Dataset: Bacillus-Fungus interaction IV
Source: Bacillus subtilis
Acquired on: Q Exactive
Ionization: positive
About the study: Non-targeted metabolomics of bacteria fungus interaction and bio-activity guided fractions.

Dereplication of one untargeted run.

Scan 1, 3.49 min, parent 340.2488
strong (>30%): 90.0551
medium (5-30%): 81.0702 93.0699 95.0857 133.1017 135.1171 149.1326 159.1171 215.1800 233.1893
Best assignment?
Likely formula C19H33NO4 ([M+H]+, ion C19H34NO4+). Class: Carboxylic acids and derivatives.
Peak formulas, by exact mass: 81.0702 C6H9+; 90.0551 C3H8NO2+; 93.0699 C7H9+; 95.0857 C7H11+; 133.1017 C10H13+; 135.1171 C10H15+; 149.1326 C11H17+; 159.1171 C12H15+; 215.1800 C16H23+

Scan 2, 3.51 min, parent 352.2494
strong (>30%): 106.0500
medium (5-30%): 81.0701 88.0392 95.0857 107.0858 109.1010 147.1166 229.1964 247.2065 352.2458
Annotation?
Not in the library, but it fragments like FA 18:2 amide of serine offset by -16.0313 = -CH4. Likely C20H33NO4, observed as [M+H]+. The formula is firmer than the structure.
Peak formulas, by exact mass: 81.0701 C6H9+; 88.0392 C3H6NO2+; 95.0857 C7H11+; 106.0500 C3H8NO3+; 107.0858 C8H11+; 109.1010 C8H13+; 147.1166 C11H15+; 247.2065 C17H27O+; 352.2458 C20H34NO4+ precursor

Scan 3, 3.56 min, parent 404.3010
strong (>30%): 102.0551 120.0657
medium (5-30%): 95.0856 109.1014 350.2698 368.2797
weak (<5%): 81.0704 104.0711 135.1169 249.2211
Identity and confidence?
Likely formula C21H41NO6 ([M+H]+, ion C21H42NO6+).
Peak formulas, by exact mass: 95.0856 C7H11+; 102.0551 C4H8NO2+; 109.1014 C8H13+; 120.0657 C4H10NO3+; 350.2698 C21H36NO3+ (3 H2O lost); 368.2797 C21H38NO4+ (2 H2O lost)
